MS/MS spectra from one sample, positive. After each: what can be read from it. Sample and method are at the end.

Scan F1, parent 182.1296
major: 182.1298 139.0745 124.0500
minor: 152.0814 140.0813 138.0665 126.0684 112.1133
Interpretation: C9H16N3O+; most likely C9H15N3O as [M+H]+. No structure assigned. (p = 0.98). RT 3.3 min.
Annotated peaks: 112.1133 C7H14N+ (C2H2N2O lost) | 124.0500 C5H6N3O+ (C4H10 lost) | 138.0665 C6H8N3O+ (C3H8 lost) | 139.0745 C6H9N3O+• | 140.0813 C6H10N3O+ (C3H6 lost) | 152.0814 C7H10N3O+ (C2H6 lost) | 182.1298 precursor

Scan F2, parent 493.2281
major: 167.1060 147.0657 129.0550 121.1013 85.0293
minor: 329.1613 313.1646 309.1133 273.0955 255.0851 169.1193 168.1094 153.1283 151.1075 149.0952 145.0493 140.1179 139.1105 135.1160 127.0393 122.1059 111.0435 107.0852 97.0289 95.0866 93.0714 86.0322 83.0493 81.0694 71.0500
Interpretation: C22H37O12+; most likely C22H36O12 as [M+H]+. No structure assigned. (p = 0.92). RT 3.7 min.
Annotated peaks: 71.0500 C4H7O+ | 81.0694 C6H9+ | 83.0493 C5H7O+ | 85.0293 C4H5O2+ | 93.0714 C7H9+ | 95.0866 C7H11+ | 97.0289 C5H5O2+ | 111.0435 C6H7O2+ | 121.1013 C9H13+ | 127.0393 C6H7O3+ | 129.0550 C6H9O3+ | 145.0493 C6H9O4+ | 147.0657 C6H11O4+ | 149.0952 C10H13O+ | 153.1283 C10H17O+ | 167.1060 C10H15O2+ | 255.0851 C12H15O6+ | 313.1646 C16H25O6+ (C6H12O6 lost) | 329.1613 C16H25O7+ (C6H12O5 lost)

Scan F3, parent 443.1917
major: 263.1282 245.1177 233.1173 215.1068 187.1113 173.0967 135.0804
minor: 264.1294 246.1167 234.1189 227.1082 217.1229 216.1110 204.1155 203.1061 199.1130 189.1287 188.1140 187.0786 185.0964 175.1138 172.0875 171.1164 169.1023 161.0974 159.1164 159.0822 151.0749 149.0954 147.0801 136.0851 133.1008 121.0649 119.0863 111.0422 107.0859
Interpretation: C21H31O10+; most likely C21H30O10 as [M+H]+. No structure assigned. (p = 0.99). RT 3.7 min.
Chance of each structure for C21H30O10 [M+H]+: 0.08 CC(C=CC1(O)C(C)=CC(=O)CC1(C)COC1OC(CO)C(O)C(O)C1O)=CC(=O)O | 0.05 CC(C=CC1(O)C(COC2OC(CO)C(O)C(O)C2O)=CC(=O)CC1(C)C)=CC(=O)O | 0.87 not listed
Annotated peaks: 107.0859 C8H11+ | 135.0804 C9H11O+ | 147.0801 C10H11O+ | 149.0954 C10H13O+ | 159.1164 C12H15+ | 161.0974 C11H13O+ | 169.1023 C13H13+ | 171.1164 C13H15+ | 173.0967 C12H13O+ | 185.0964 C13H13O+ | 187.1113 C13H15O+ | 199.1130 C14H15O+ | 203.1061 C13H15O2+ | 215.1068 C14H15O2+ | 217.1229 C14H17O2+ | 227.1082 C15H15O2+ | 233.1173 C14H17O3+ | 245.1177 C15H17O3+ (C6H14O7 lost) | 263.1282 C15H19O4+ (C6H12O6 lost)

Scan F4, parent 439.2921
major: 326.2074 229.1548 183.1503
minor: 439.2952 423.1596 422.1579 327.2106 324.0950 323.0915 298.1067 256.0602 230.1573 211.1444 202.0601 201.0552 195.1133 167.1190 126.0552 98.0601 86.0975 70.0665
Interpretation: C22H39N4O5+; most likely C22H38N4O5 as [M+H]+. No structure assigned. (p = 0.98). RT 3.8 min.
Chance of each structure for C22H38N4O5 [M+H]+: 0.13 CC(C)CC(N)C(=O)N1CCCC1C(=O)N1CCCC1C(=O)NC(CC(C)C)C(=O)O | 0.06 CCC(C)C(N)C(=O)N1CCCC1C(=O)N1CCCC1C(=O)NC(CC(C)C)C(=O)O (in silico) | 0.05 CCC(C)C(N)C(=O)N1CCCC1C(=O)N1CCCC1C(=O)NC(C(=O)O)C(C)CC (in silico) | 0.04 CCC(C)C(NC(=O)C1CCCN1C(=O)C1CCCN1C(=O)C(N)CC(C)C)C(=O)O (in silico) | 0.72 not listed
Annotated peaks: 70.0665 C4H8N+ | 86.0975 C5H12N+ | 98.0601 C5H8NO+ | 126.0552 C6H8NO2+ | 183.1503 C10H19N2O+ | 201.0552 C12H9O3+ | 211.1444 C11H19N2O2+ | 229.1548 C11H21N2O3+ | 326.2074 C16H28N3O4+ (C6H11NO lost) | 439.2952 precursor

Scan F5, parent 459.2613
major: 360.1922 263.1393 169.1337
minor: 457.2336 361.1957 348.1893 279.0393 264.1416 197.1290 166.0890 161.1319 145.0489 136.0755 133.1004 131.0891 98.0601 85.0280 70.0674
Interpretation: C24H35N4O5+; most likely C24H34N4O5 as [M+H]+. No structure assigned. (p = 0.96). RT 3.8 min.
Chance of each structure for C24H34N4O5 [M+H]+: 0.23 CC(C)C(N)C(=O)N1CCCC1C(=O)N1CCCC1C(=O)NC(Cc1ccccc1)C(=O)O (in silico) | 0.77 not listed
Annotated peaks: 85.0280 C4H5O2+ | 98.0601 C5H8NO+ | 133.1004 C10H13+ | 136.0755 C8H10NO+ | 161.1319 C12H17+ | 169.1337 C9H17N2O+ | 197.1290 C10H17N2O2+ | 263.1393 C14H19N2O3+ (C10H16N2O2 lost) | 360.1922 C19H26N3O4+ (C5H9NO lost)

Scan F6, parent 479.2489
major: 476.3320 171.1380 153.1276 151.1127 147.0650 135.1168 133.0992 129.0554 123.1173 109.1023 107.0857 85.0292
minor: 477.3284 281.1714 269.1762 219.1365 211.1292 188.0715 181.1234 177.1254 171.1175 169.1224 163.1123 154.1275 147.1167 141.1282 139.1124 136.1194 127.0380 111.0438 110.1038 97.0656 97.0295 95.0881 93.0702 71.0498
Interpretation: The ion is C22H39O11+. (p = 0.99). RT 3.9 min.
Annotated peaks: 71.0498 C4H7O+ | 85.0292 C4H5O2+ | 93.0702 C7H9+ | 97.0295 C5H5O2+ | 97.0656 C6H9O+ | 107.0857 C8H11+ | 109.1023 C8H13+ | 111.0438 C6H7O2+ | 123.1173 C9H15+ | 129.0554 C6H9O3+ | 135.1168 C10H15+ | 139.1124 C9H15O+ | 141.1282 C9H17O+ | 147.0650 C6H11O4+ | 147.1167 C11H15+ | 151.1127 C10H15O+ | 153.1276 C10H17O+ | 163.1123 C11H15O+ | 169.1224 C10H17O2+ | 171.1175 C13H15+ | 171.1380 C10H19O2+ | 181.1234 C11H17O2+ | 269.1762 C15H25O4+

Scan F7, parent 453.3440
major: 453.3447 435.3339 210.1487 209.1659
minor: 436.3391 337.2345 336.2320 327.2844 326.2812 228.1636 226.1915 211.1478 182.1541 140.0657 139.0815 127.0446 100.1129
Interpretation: The ion is C24H45N4O4+. (p = 1.00). RT 3.9 min.
Annotated peaks: 100.1129 C6H14N+ | 182.1541 C11H20NO+ | 209.1659 C12H21N2O+ | 210.1487 C12H20NO2+ | 211.1478 C16H19+ | 226.1915 C12H24N3O+ | 326.2812 C18H36N3O2+ (C6H9NO2 lost) | 435.3339 C24H43N4O3+ (H2O lost) | 453.3447 precursor

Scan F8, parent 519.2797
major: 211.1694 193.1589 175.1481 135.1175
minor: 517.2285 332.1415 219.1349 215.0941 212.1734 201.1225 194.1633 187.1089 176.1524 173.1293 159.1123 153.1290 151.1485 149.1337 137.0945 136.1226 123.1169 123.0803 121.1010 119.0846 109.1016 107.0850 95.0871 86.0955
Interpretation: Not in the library, but it fragments like 2-Cyclohexen-1-one, 3,5,5-trimethyl-4-[3-[(6-O-beta-D-xylopyranosyl-beta-D-glucopyranosyl)oxy]butyl]- (CC1=C(CCC(C)OC2OC(COC3OCC(O)C(O)C3O)C(O)C(O)C2O)C(C)(C)CC(=O)C1) offset by +14.0157 = +CH2. (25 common, 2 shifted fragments) Likely C25H42O11, observed as [M+H]+. Probably one more CH2 (methylated form or homolog); the site is not known. The link is tentative. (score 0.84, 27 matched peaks). RT 4.1 min.
Annotated peaks: 107.0850 C8H11+ | 109.1016 C8H13+ | 121.1010 C9H13+ | 123.0803 C8H11O+ | 123.1169 C9H15+ | 135.1175 C10H15+ | 149.1337 C11H17+ | 151.1485 C11H19+ | 153.1290 C10H17O+ | 175.1481 C13H19+ | 193.1589 C13H21O+ | 211.1694 C13H23O2+

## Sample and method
Source given for the study: food metagenome
MS platform: maXis
Material: Pine_nuts_Pignolias
Extract: ethanol-water (19:1)
Food category: food_source_plant
Setting: solid material, frozen
Method: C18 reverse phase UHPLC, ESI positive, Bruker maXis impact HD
Study: GFOP - Food - Beverage - Data set 1
Tags: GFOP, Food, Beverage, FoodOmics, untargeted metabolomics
